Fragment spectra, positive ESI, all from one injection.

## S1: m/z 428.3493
W [<8%]:
143.119 [C7H15N2O+],144.102 [C7H14NO2+],171.151,177.052,284.221 [C16H30NO3+ (C7H16N2O lost)]
M [8-33%]:
114.092 [C6H12NO+],280.225,299.242,412.323
S [>33%]:
298.239 [C17H32NO3+ (C6H14N2O lost)],411.323 [C23H43N2O4+ (NH3 lost)],428.348 [C23H46N3O4+ (precursor)]
Assignment: C23H46N3O4+; most likely C23H45N3O4 as [M+H]+. No structure assigned. RT 4.3 min.
Structure candidates for C23H45N3O4 [M+H]+, most likely first: 20% CC(=O)NCCCCNCCCNC(=O)CCCCCCCCCCCCC(=O)O (in silico); 4% CC(=O)NCCCNCCCCNC(=O)CCCCCCCCCCCCC(=O)O (in silico); 76% none of these

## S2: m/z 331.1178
W [<8%]:
145.066 [C10H9O+ (C8H10O5 lost)],179.085 [C14H11+ (C4H8O6 lost)],197.097 [C14H13O+ (C4H6O5 lost)],222.100,271.097 [C16H15O4+ (C2H4O2 lost)],296.099
M [8-33%]:
107.050 [C7H7O+],173.060 [C11H9O2+ (C7H10O4 lost)],207.080 [C15H11O+ (C3H8O5 lost)],210.068,221.096 [C16H13O+ (C2H6O5 lost)],226.095,239.106 [C16H15O2+ (C2H4O4 lost)],250.095,253.086 [C16H13O3+ (C2H6O3 lost)],268.105,277.085 [C18H13O3+ (3 H2O lost)],295.096 [C18H15O4+ (2 H2O lost)]
S [>33%]:
225.091 [C15H13O2+ (C3H6O4 lost)],249.091 [C17H13O2+ (CH6O4 lost)],267.102 [C17H15O3+ (CH2O2 + H2O lost)]
Assignment: C18H19O6+; most likely C18H18O6 as [M+H]+. No structure assigned. RT 3.7 min.

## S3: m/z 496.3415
W [<8%]:
97.067,137.057,138.065,155.067,157.015,161.089,177.088,179.003,179.105,180.077,191.068,196.070,197.083,205.118,211.097 [C11H15O4+],221.115,251.124,253.110,265.102,291.158,309.168,335.183
M [8-33%]:
104.108 [C5H14NO+],181.083,185.074,209.078,237.109
S [>33%]:
184.074 [C5H15NO4P+]
Assignment: Level 3: LPC 16:0 | C24H50NO7P | [M+H]+. The spectrum gives chain length, not branching or attachment site. RT 6.5 min.

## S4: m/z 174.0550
W [<8%]:
92.900,127.042
M [8-33%]:
129.052,147.064
S [>33%]:
128.049 [C9H6N+ (CH2O2 lost)],146.061 [C9H8NO+ (CO lost)]
Assignment: The ion is C10H8NO2+. Likely class: Indoles and derivatives. RT 1.4 min.
Structure candidates for C10H9NO3 [M+H-H2O]+, most likely first: 30% (2-oxo-2,3-dihydro-1H-indol-3-yl)acetic acid, O=C(O)CC1C(O)=Nc2ccccc21; 70% none of these

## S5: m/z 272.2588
W [<8%]:
102.095,106.086 [C4H12NO2+ (C12H22 lost)],123.083,149.134 [C11H17+ (C5H17NO2 lost)],157.020
M [8-33%]:
86.060 [C4H8NO+ (C12H26O lost)],100.076 [C5H10NO+ (C11H24O lost)],118.087 [C5H12NO2+ (C11H22 lost)],137.095 [C9H13O+ (C7H21NO lost)],255.250,256.267,272.259 [C16H34NO2+ (precursor)]
S [>33%]:
254.249 [C16H32NO+ (H2O lost)]
Assignment: C16H34NO2+; most likely C16H33NO2 as [M+H]+. No structure assigned. RT 5.4 min.
Structure candidates for C16H33NO2 [M+H]+, most likely first: 11% CCCCCCCCCCCCN1CCOC(O)C1 (in silico); 89% none of these

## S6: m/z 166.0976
W [<8%]:
84.064,110.102,123.080,136.088,149.115,164.141
M [8-33%]:
83.062 [C4H7N2+ (C4H5NO lost)],107.062,108.082 [C7H10N+ (CH2N2O lost)],121.090,122.094,125.089,134.097,135.104,148.087 [C8H10N3+ (H2O lost)]
S [>33%]:
124.086 [C6H10N3+ (C2H2O lost)]
Assignment: C8H12N3O+; most likely C8H11N3O as [M+H]+. No structure assigned. RT 12.2 min.

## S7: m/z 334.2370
W [<8%]:
111.044 [C6H7O2+],176.108 [C11H14NO+ (C9H18O2 lost)]
M [8-33%]:
190.124 [C12H16NO+ (C8H16O2 lost)],272.202 [C18H26NO+ (C2H6O2 lost)]
S [>33%]:
334.237 [C20H32NO3+ (precursor)]
Assignment: The ion is C20H32NO3+. RT 4.3 min.

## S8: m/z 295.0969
W [<8%]:
119.050 [C8H7O+ (C10H8O3 lost)],145.064 [C10H9O+ (C8H6O3 lost)],197.097 [C14H13O+ (C4H2O3 lost)],222.099,226.094,231.081 [C17H11O+ (CH2O2 + H2O lost)],253.086 [C16H13O3+ (C2H2O lost)]
M [8-33%]:
107.050 [C7H7O+ (C11H8O3 lost)],173.060 [C11H9O2+ (C7H6O2 lost)],179.086 [C14H11+ (C4H4O4 lost)],207.082 [C15H11O+ (C3H4O3 lost)],210.069,239.109,250.094,268.104,277.086 [C18H13O3+ (H2O lost)],295.096 [C18H15O4+ (precursor)]
S [>33%]:
221.096 [C16H13O+ (C2H2O3 lost)],225.091 [C15H13O2+ (C3H2O2 lost)],249.092 [C17H13O2+ (CH2O2 lost)],267.102 [C17H15O3+ (CO lost)]
Assignment: The ion is C18H15O4+. RT 3.7 min.

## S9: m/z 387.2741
W [<8%]:
223.143
M [8-33%]:
178.122,206.134
S [>33%]:
205.131 [C10H18N2NaO+ (C10H18N2O lost)]
Assignment: The ion is C20H36N4NaO2+. RT 3.6 min.

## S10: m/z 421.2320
W [<8%]:
111.083,159.033,281.151 [C12H26O5P+ (C6H13NaO2 lost)],285.113,322.145
M [8-33%]:
179.069,237.111,419.179
S [>33%]:
146.982 [C2H5NaO4P+],221.055 [C6H15NaO5P+],321.145 [C12H27NaO6P+ (C6H12O lost)],421.233 [C18H39NaO7P+ (precursor)]
Assignment: C18H39NaO7P+; most likely C18H39O7P as [M+Na]+. No structure assigned. RT 6.7 min.
Structure candidates for C18H39O7P [M+Na]+, most likely first: 16% Tri(butoxyethyl)phosphate, CCCCOCCOP(=O)(OCCOCCCC)OCCOCCCC; 84% none of these

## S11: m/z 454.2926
W [<8%]:
95.085 [C7H11+],98.984 [H4O4P+],123.083,135.080 [C9H11O+],175.030,181.088,191.099,193.084,193.122 [C12H17O2+],195.101,197.079,223.094,265.101,269.138,315.285,452.276
M [8-33%]:
109.102 [C8H13+],123.043,137.058,155.010 [C3H8O5P+],179.068,209.078,267.119,282.276,314.279,397.193
S [>33%]:
313.275 [C19H37O3+ (C2H8NO4P lost)]
Assignment: [M+H]+ of LPE 16:0, C21H44NO7P (rule-based lipid annotation). RT 6.5 min.

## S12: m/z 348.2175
W [<8%]:
101.055,121.102 [C9H13+],123.117 [C9H15+],133.103,137.082 [C5H13O4+],219.121,293.133
M [8-33%]:
118.066 [C8H8N+],123.082,202.160 [C14H20N+ (C6H10O4 lost)],231.158,248.164 [C15H22NO2+ (C5H8O2 lost)]
S [>33%]:
230.154 [C15H20NO+ (C5H10O3 lost)],348.217 [C20H30NO4+ (precursor)]
Assignment: The ion is C20H30NO4+. RT 3.8 min.

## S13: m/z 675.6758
W [<8%]:
95.087,97.102 [C7H13+],109.101 [C8H13+],111.117 [C8H15+],114.092 [C6H12NO+],128.107 [C7H14NO+],135.117 [C10H15+],149.133 [C11H17+],197.080,304.309,322.318,329.159
M [8-33%]:
303.305 [C22H39+],321.315 [C22H41O+],339.345
S [>33%]:
338.341 [C22H44NO+]
Assignment: The ion is C44H87N2O2+. Likely class: Fatty Acyls. RT 9.1 min.

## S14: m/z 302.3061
W [<8%]:
88.075,102.091,106.085,111.081 [C7H11O+ (C11H29NO lost)],123.082,201.081,258.278 [C16H36NO+ (C2H4O lost)]
M [8-33%]:
284.297 [C18H38NO+ (H2O lost)]
S [>33%]:
302.305 [C18H40NO2+ (precursor)]
Assignment: The ion is C18H40NO2+. RT 5.9 min.

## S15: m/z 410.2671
W [<8%]:
155.010 [C3H8O5P+],336.231 [C16H35NO4P+ (C3H6O2 lost)],410.266 [C19H41NO6P+ (precursor)]
M [8-33%]:
239.256,256.264 [C16H34NO+ (C3H7O5P lost)]
S [>33%]:
238.254 [C16H32N+ (C3H9O6P lost)]
Assignment: Lipid LPE O-14:1 (C19H40NO6P, [M+H]+); chains and positions are not fixed. RT 6.0 min.

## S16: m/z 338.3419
M [8-33%]:
86.061 [C4H8NO+],128.108 [C7H14NO+],139.112 [C9H15O+ (C13H29N lost)],142.123 [C8H16NO+ (C14H28 lost)],153.127 [C10H17O+ (C12H27N lost)],177.164 [C13H21+ (C9H23NO lost)],296.332 [C20H42N+ (C2H2O lost)],303.305 [C22H39+ (H2O + NH3 lost)],321.316 [C22H41O+ (NH3 lost)]
S [>33%]:
69.071,81.071 [C6H9+],83.086 [C6H11+],93.071 [C7H9+],95.087 [C7H11+],97.066 [C6H9O+],97.102 [C7H13+],100.076 [C5H10NO+],107.086 [C8H11+],109.102 [C8H13+],111.081 [C7H11O+],111.117 [C8H15+],114.092 [C6H12NO+],121.101 [C9H13+],125.096 [C8H13O+],135.118 [C10H15+],149.133 [C11H17+ (C11H27NO lost)],163.148 [C12H19+ (C10H25NO lost)],338.341 [C22H44NO+ (precursor)]
Assignment: The ion is C22H44NO+. Likely class: Fatty Acyls. RT 9.1 min.

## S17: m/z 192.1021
W [<8%]:
106.068,149.014,149.083,151.095,164.069,174.095
M [8-33%]:
107.051,108.082 [C7H10N+ (C4H4O2 lost)],134.059 [C8H8NO+ (C3H6O lost)],135.044 [C8H7O2+ (C3H7N lost)],181.076
S [>33%]:
150.092 [C9H12NO+ (C2H2O lost)],192.103 [C11H14NO2+ (precursor)]
Assignment: The ion is C11H14NO2+. Likely class: Pyridines and derivatives. RT 2.6 min.

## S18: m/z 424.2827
W [<8%]:
155.010 [C3H8O5P+],271.281,350.246 [C17H37NO4P+ (C3H6O2 lost)],406.275 [C20H41NO5P+ (H2O lost)],424.285 [C20H43NO6P+ (precursor)]
M [8-33%]:
253.273,270.279 [C17H36NO+ (C3H7O5P lost)]
S [>33%]:
252.269 [C17H34N+ (C3H9O6P lost)]
Assignment: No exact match. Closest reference: LPE O-16:1 ([M+H]+ 438.2979), shifted by -14.0157 (-CH2). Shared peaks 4, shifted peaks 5. Ion C20H43NO6P+, neutral C20H42NO6P. Most simply one CH2 fewer (demethylated form or lower homolog), position undetermined. The formula is firmer than the structure. RT 6.3 min.

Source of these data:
Organism or sample type: Ceratotherium simum simum
Mass spectrometer: maXis
Preparation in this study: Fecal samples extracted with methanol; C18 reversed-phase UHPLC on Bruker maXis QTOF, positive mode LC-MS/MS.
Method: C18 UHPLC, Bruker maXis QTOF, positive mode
Material: feces
Extract: methanol
Title: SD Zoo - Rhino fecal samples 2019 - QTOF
Tags: rhino, transition, fecal metabolome
